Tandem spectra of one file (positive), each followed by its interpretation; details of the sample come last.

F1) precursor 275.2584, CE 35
above 10% of base peak	59.0495 [C3H7O+]	71.0859 [C5H11+]	85.1016 [C6H13+]	57.0702 [C4H9+]
below 10%	117.0914 [C6H13O2+]	69.0701 [C5H9+]	83.0858
Ion C16H35O3+, likely [M+H]+ of C16H34O3; structure open. Confidence 0.99. Observed at 13.9 min.
Chance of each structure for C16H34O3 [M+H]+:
  1-(1-decoxypropan-2-yloxy)propan-2-ol, CCCCCCCCCCOCC(C)OCC(C)O: 11%
  CC(C)CCCC(C)CCOCC(C)OCC(C)O (in silico): 8%
  not listed: 81%

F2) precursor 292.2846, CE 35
above 10% of base peak	59.0495 [C3H7O+]	71.0859 [C5H11+]	85.1016 [C6H13+]	57.0702 [C4H9+]	117.0916 [C6H13O2+]
below 10%	135.1019 [C6H15O3+]	69.0702 [C5H9+]	99.1172 [C7H15+]	83.0858 [C6H11+]	176.8757	275.2587	160.9020
Ion C16H38NO3+, likely [M+NH4]+ of C16H34O3; structure open. Confidence 0.95. Observed at 13.9 min.

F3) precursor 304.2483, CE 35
above 10% of base peak	69.0703 [C5H9+]	111.1173 [C8H15+]	199.1697 [C12H23O2+]
below 10%	112.8961	293.7903	55.0545 [C4H7+]	122.1471	142.0087	125.9849
[M+NH4]+ of C16H30O4: 2,2,4-Trimethyl-1,3-pentadienol diisobutyrate, CC(C)C(=O)OCC(C)(C)C(OC(=O)C(C)C)C(C)C. Class: Carboxylic acids and derivatives. Confidence 0.91. Observed at 14.0 min.
Chance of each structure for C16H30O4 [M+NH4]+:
  2,2,4-Trimethyl-1,3-pentadienol diisobutyrate, CC(C)C(=O)OCC(C)(C)C(OC(=O)C(C)C)C(C)C: 91%
  not listed: 9%

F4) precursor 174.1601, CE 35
above 10% of base peak	100.0762 [C5H10NO+]	174.1608 [precursor]	156.1499 [C8H18N3+]	58.0654 [C3H8N+]
below 10%	77.9249	151.8189	147.1015
Ion C8H20N3O+, likely [M+H]+ of C8H19N3O; structure open. Class: Carboxylic acids and derivatives. Confidence 0.97. Observed at 14.0 min.
Chance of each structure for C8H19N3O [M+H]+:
  N-[3-(3-aminopropylamino)propyl]acetamide, CC(=O)NCCCNCCCN: 62%
  not listed: 38%

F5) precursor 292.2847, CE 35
above 10% of base peak	59.0495 [C3H7O+]	71.0860 [C5H11+]	85.1017 [C6H13+]	57.0703 [C4H9+]	117.0915 [C6H13O2+]	135.1023 [C6H15O3+]
below 10%	69.0701 [C5H9+]	83.0860 [C6H11+]	99.1172	176.8760	149.0242
Ion C16H38NO3+, likely [M+NH4]+ of C16H34O3; structure open. Confidence 0.95. Observed at 13.9 min.

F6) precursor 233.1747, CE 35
above 10% of base peak	57.0338 [C3H5O+]	59.0494 [C3H7O+]	224.2753
below 10%	64.0519	81.9604
The ion is C12H25O4+. Confidence 0.96. Observed at 14.0 min.
Chance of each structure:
  CC=COC(C)COCC(C)OCC(C)O as [M+H]+ (in silico): 7%
  CC=COCC(C)OCC(C)OCC(C)O as [M+H]+: 5%
  Tetrapropylene glycol, CC(O)COC(C)COC(C)COC(C)CO as [M+H-H2O]+: 5%
  3-[3-(3-prop-2-enoxypropoxy)propoxy]propan-1-ol, C=CCOCCCOCCCOCCCO as [M+H]+: 3%
  not listed: 80%

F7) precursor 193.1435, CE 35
above 10% of base peak	59.0495 [C3H7O+]
below 10%	143.1226	56.0543	58.0677
The ion is C9H21O4+. Confidence 0.96. Observed at 13.9 min.

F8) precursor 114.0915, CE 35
above 10% of base peak	114.0919 [precursor]	79.0546 [C6H7+]	69.0703 [C5H9+]
below 10%	96.0813 [C6H10N+]	55.0546 [C4H7+]	55.0181 [C3H3O+]	97.0652 [C6H9O+]	68.0498 [C4H6N+]	67.0545 [C5H7+]	81.0576	84.9955
The ion is C6H12NO+. Confidence 1.00. Observed at 14.0 min.

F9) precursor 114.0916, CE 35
above 10% of base peak	114.0919 [precursor]	79.0547 [C6H7+]	69.0703 [C5H9+]
below 10%	96.0813 [C6H10N+]	55.0545 [C4H7+]	97.0652 [C6H9O+]	55.0182 [C3H3O+]	72.0810 [C4H10N+]	67.0546 [C5H7+]	68.0498 [C4H6N+]	52.9201	95.0494
The ion is C6H12NO+. Confidence 1.00. Observed at 13.9 min.

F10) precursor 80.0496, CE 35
above 10% of base peak	80.0500 [precursor]	53.0389 [C4H5+]
below 10%	73.9232	77.8951
The ion is C5H6N+. Confidence 1.00. Observed at 13.8 min.

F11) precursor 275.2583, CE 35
above 10% of base peak	59.0495 [C3H7O+]	71.0859 [C5H11+]	85.1016 [C6H13+]	57.0703 [C4H9+]
below 10%	117.0915 [C6H13O2+]	69.0702 [C5H9+]	83.0858 [C6H11+]
Ion C16H35O3+, likely [M+H]+ of C16H34O3; structure open. Confidence 0.99. Observed at 14.0 min.
Chance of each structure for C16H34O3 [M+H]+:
  1-(1-decoxypropan-2-yloxy)propan-2-ol, CCCCCCCCCCOCC(C)OCC(C)O: 11%
  CC(C)CCCC(C)CCOCC(C)OCC(C)O (in silico): 8%
  not listed: 81%

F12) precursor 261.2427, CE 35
above 10% of base peak	59.0495 [C3H7O+]	103.0759 [C5H11O2+]	71.0859 [C5H11+]	85.1016 [C6H13+]	57.0703 [C4H9+]	112.8964
below 10%	62.9272	221.8777	69.0891	69.8772
Ion C15H33O3+, likely [M+H]+ of C15H32O3; structure open. Class: Organooxygen compounds. Confidence 0.97. Observed at 13.9 min.
Chance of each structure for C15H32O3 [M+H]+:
  1-[2-(2-methoxyethoxy)ethoxy]decane, CCCCCCCCCCOCCOCCOC: 45%
  not listed: 55%

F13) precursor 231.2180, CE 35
above 10% of base peak	72.0812 [C4H10N+]	98.0969 [C6H12N+]	231.2186 [precursor]	160.1453 [C7H18N3O+]	147.0794	100.9623	154.1413
Ion C11H27N4O+, likely [M+H]+ of C11H26N4O; structure open. Confidence 0.96. Observed at 14.0 min.

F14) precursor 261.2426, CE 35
above 10% of base peak	59.0495 [C3H7O+]	103.0759 [C5H11O2+]	71.0860 [C5H11+]	85.1017 [C6H13+]	57.0703 [C4H9+]	112.8961
below 10%	121.0862 [C5H13O3+]	112.1392	175.9969	88.9168	189.2172
Ion C15H33O3+, likely [M+H]+ of C15H32O3; structure open. Class: Organooxygen compounds. Confidence 0.97. Observed at 13.8 min.
Chance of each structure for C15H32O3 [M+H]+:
  1-[2-(2-methoxyethoxy)ethoxy]decane, CCCCCCCCCCOCCOCCOC: 45%
  not listed: 55%

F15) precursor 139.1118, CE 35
above 10% of base peak	69.0339 [C4H5O+]	139.1122 [precursor]	121.0398	84.0181	81.9133	125.8462
The ion is C9H15O+. Confidence 0.99. Observed at 13.8 min.
Chance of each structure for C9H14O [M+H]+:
  Isophorone, CC1=CC(=O)CC(C)(C)C1: 34%
  not listed: 66%

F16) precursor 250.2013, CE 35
above 10% of base peak	57.0339 [C3H5O+]	59.0494 [C3H7O+]	176.8759	157.1227 [C9H17O2+]	149.9933	94.9298	149.9732
below 10%	149.9795	112.8959	236.8285	126.1194	136.8331
The ion is C12H28NO4+. Another ion of the same compound would help confirm this. Confidence 0.95. Observed at 13.9 min.

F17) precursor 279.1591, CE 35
above 10% of base peak	149.0239 [C8H5O3+]	59.0495 [C3H7O+]	103.0759 [C5H11O2+]	57.0702 [C4H9+]	71.0860 [C5H11+]
below 10%	219.0578	85.1015 [C6H13+]	201.0469	121.0288 [C7H5O2+]	104.0789	60.0528	121.0861	72.0891
Ion C16H23O4+, likely [M+H]+ of C16H22O4; structure open. Class: Benzene and substituted derivatives. Confidence 0.99. Observed at 13.8 min.
Chance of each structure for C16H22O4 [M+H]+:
  MEHP, CCCCC(CC)COC(=O)c1ccccc1C(=O)O: 30%
  Dibutyl phthalate, CCCCOC(=O)c1ccccc1C(=O)OCCCC: 9%
  Diisobutyl phthalate, CC(C)COC(=O)c1ccccc1C(=O)OCC(C)C: 6%
  Octyl hydrogen phthalate, CCCCCCCCOC(=O)c1ccccc1C(=O)O: 4%
  not listed: 51%

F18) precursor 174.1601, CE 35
above 10% of base peak	100.0762 [C5H10NO+]	149.9891	174.1600 [precursor]
below 10%	150.0030	149.9964	106.1310	150.0161	113.9274
Ion C8H20N3O+, likely [M+H]+ of C8H19N3O; structure open. Class: Carboxylic acids and derivatives. Confidence 0.95. Observed at 13.9 min.
Chance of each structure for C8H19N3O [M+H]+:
  N-[3-(3-aminopropylamino)propyl]acetamide, CC(=O)NCCCNCCCN: 10%
  not listed: 90%

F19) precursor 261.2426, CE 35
above 10% of base peak	59.0495 [C3H7O+]	103.0759 [C5H11O2+]	71.0859 [C5H11+]	85.1017 [C6H13+]	57.0703 [C4H9+]	112.8964
below 10%	84.9371	247.0806	137.1609	185.1109	93.0608	86.9711
Ion C15H33O3+, likely [M+H]+ of C15H32O3; structure open. Class: Organooxygen compounds. Confidence 0.97. Observed at 14.0 min.
Chance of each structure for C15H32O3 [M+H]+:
  1-[2-(2-methoxyethoxy)ethoxy]decane, CCCCCCCCCCOCCOCCOC: 45%
  not listed: 55%

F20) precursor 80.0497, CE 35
above 10% of base peak	80.0499 [precursor]
below 10%	53.0388 [C4H5+]	62.8870	64.0008	51.9654
The ion is C5H6N+. Confidence 1.00. Observed at 13.9 min.

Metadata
Organism: Vibrio cholerae
Instrument: Thermo Fusion Orbitrap
Strain: N16961 background
Material: bacterial cells
Method: hilic pos
Sample: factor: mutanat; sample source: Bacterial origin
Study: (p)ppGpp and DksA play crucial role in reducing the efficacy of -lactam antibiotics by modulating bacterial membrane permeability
